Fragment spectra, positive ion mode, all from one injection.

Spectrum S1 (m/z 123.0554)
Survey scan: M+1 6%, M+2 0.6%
w [<8%] | 80.050 [C5H6N+]	96.045 [C5H6NO+]	100.025	106.029 [C6H4NO+]
s [>33%] | 123.055 [C6H7N2O+ precursor]
Annotation: Best structure, with high confidence: Nicotinamide, NC(=O)c1cccnc1 (C6H6N2O, [M+H]+). Class: Pyridines and derivatives. Estimated probability 0.91. RT 150 s. CE 35.
Chance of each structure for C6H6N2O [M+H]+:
- 0.91 Nicotinamide, NC(=O)c1cccnc1
- 0.09 other

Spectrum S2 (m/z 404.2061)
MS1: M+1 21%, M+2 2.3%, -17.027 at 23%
w [<8%] | 83.050 [C5H7O+]	111.044 [C6H7O2+]	119.049 [C8H7O+]	147.065 [C6H11O4+]	175.016
m [8-33%] | 69.034 [C4H5O+]	93.070 [C7H9+]	129.055 [C6H9O3+]	331.130
s [>33%] | 105.070 [C8H9+]	121.065 [C8H9O+]
Annotation: C22H30NO6+; most likely C22H26O6 as [M+NH4]+. No structure assigned. Estimated probability 0.97. RT 120 s. CE 35.
Chance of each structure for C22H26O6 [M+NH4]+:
- 0.47 Cc1ccc(C2OC3COC(c4ccc(C)cc4)OC3C(C(O)CO)O2)cc1
- 0.09 Cc1ccc(C2OCC(C(O)C(O)C3COC(c4ccc(C)cc4)O3)O2)cc1
- 0.04 Cc1ccccc1C1OC2COC(c3ccccc3C)OC2C(C(O)CO)O1
- 0.03 Cc1ccc(C2OCC(C3OC(c4ccc(C)cc4)OC3C(O)CO)O2)cc1
- 0.37 other

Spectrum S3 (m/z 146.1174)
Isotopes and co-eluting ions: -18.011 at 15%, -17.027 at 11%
w [<8%] | 55.080	58.964	100.076 [C5H10NO+]	128.072
m [8-33%] | 69.071 [C5H9+]	86.097 [C5H12N+]	93.070 [C7H9+]	100.067	102.056 [C4H8NO2+]	118.065	128.108 [C7H14NO+]	129.092 [C7H13O2+]
s [>33%] | 83.086 [C6H11+]	111.081 [C7H11O+]
Annotation: The ion is C7H16NO2+. Estimated probability 1.00. RT 144 s. CE 35.

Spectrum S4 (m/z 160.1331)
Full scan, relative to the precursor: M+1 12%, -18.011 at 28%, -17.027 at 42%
w [<8%] | 54.916	80.943
m [8-33%] | 134.118 [C6H16NO2+]
s [>33%] | 98.097 [C6H12N+]	116.107 [C6H14NO+]	144.102 [C7H14NO2+]
Annotation: The ion is C8H18NO2+. Estimated probability 1.00. RT 132 s. CE 35.

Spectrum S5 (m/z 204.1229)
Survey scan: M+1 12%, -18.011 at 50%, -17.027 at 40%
m [8-33%] | 76.041	103.095	109.065 [C7H9O+]	110.061 [C6H8NO+]	133.032	136.062	141.091 [C8H13O2+]	187.097 [C9H15O4+]
s [>33%] | 83.050 [C5H7O+]	86.097 [C5H12N+]	90.055 [C3H8NO2+]	115.076 [C6H11O2+]	123.081 [C8H11O+]	158.118 [C8H16NO2+]	169.086 [C9H13O3+]	186.059
Annotation: Ion formula probably C9H18NO4+. Estimated probability 0.70. RT 147 s. CE 35.

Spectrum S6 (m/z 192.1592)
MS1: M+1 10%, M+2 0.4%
m [8-33%] | 98.097 [C6H12N+]	116.107 [C6H14NO+]	156.138 [C9H18NO+]
s [>33%] | 174.149 [C9H20NO2+]	192.160 [C9H22NO3+ precursor]
Annotation: Putatively Triisopropanolamine (C9H21NO3, [M+H]+): CC(O)CN(CC(C)O)CC(C)O. RT 141 s. CE 35.

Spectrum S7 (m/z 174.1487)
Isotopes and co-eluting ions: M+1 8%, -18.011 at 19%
w [<8%] | 58.066 [C3H8N+]	59.050 [C3H7O+]	69.071 [C5H9+]	70.066 [C4H8N+]	74.061 [C3H8NO+]	81.071 [C6H9+]	86.097 [C5H12N+]	114.091 [C6H12NO+]	138.128 [C9H16N+]	139.112 [C9H15O+]
m [8-33%] | 98.097 [C6H12N+]	116.107 [C6H14NO+]	156.138 [C9H18NO+]
s [>33%] | 174.149 [C9H20NO2+ precursor]
Annotation: The ion is C9H20NO2+. Estimated probability 1.00. RT 123 s. CE 35.

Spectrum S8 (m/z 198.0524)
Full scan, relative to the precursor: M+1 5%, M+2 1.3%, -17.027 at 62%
s [>33%] | 181.026 [C5H10O5P+]
Annotation: The ion is C5H13NO5P+. Class: Organic phosphoric acids and derivatives. Estimated probability 0.98. RT 138 s. CE 35.
Chance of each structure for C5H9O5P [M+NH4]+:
- 0.27 O=P12OCC(CO)(CO1)CO2
- 0.73 other

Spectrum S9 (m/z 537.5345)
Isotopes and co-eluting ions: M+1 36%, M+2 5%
w [<8%] | 83.086 [C6H11+]	97.102 [C7H13+]
s [>33%] | 256.263 [C16H34NO+]
Annotation: The ion is C34H69N2O2+. Class: Fatty Acyls. Estimated probability 0.96. RT 117 s. CE 35.

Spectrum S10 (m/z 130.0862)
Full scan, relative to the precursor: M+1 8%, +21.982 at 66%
w [<8%] | 58.066 [C3H8N+]	67.055 [C5H7+]	85.066 [C5H9O+]	113.060 [C6H9O2+]
m [8-33%] | 70.066 [C4H8N+]	84.045 [C4H6NO+]	84.082 [C5H10N+]
s [>33%] | 112.076 [C6H10NO+]	130.086 [C6H12NO2+ precursor]
Annotation: C6H12NO2+; most likely C6H11NO2 as [M+H]+. No structure assigned. Estimated probability 0.84. RT 150 s. CE 35.
Chance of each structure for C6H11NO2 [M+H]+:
- 0.06 3-iminohexanoic acid, CCCC(=N)CC(=O)O
- 0.04 5-iminohexanoic acid, CC(=N)CCCC(=O)O
- 0.04 O=C(O)CC1CCCN1
- 0.86 other

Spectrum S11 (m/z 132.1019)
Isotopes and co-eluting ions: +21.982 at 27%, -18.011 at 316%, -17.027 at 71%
m [8-33%] | 72.082 [C4H10N+]	97.065 [C6H9O+]	110.003	114.056
s [>33%] | 69.071 [C5H9+]	86.097 [C5H12N+]	114.092 [C6H12NO+]	115.076 [C6H11O2+]
Annotation: C6H14NO2+; most likely C6H13NO2 as [M+H]+. No structure assigned. Estimated probability 0.81. RT 144 s. CE 35.
Chance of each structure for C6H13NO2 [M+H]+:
- 0.07 4-hydroxy-3-methylpentanamide, CC(O)C(C)CC(N)=O
- 0.06 2-hydroxy-3-methylpentanamide, CCC(C)C(O)C(N)=O
- 0.87 other

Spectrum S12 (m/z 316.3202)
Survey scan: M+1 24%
w [<8%] | 57.071 [C4H9+]	69.071 [C5H9+]	70.066	71.086 [C5H11+]	81.070 [C6H9+]	83.086 [C6H11+]	85.102 [C6H13+]	95.086 [C7H11+]	97.102 [C7H13+]	102.092	109.101 [C8H13+]	123.117 [C9H15+]	141.127 [C9H17O+]	256.263 [C16H34NO+]	298.310 [C19H40NO+]
m [8-33%] | 88.076	106.087
s [>33%] | 316.321 [C19H42NO2+ precursor]
Annotation: The ion is C19H42NO2+. Class: Fatty Acyls. Estimated probability 1.00. RT 120 s. CE 35.

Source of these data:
Source: Mus musculus
MS platform: Thermo Q Exactive Orbitrap
Health: normal pregnancy (euglycemic)
Material: fetal brain
Time: embryonic day 10
Genotype: wild type dam
Treatment: 13C-glucose infusion of dam for 3 hours
Run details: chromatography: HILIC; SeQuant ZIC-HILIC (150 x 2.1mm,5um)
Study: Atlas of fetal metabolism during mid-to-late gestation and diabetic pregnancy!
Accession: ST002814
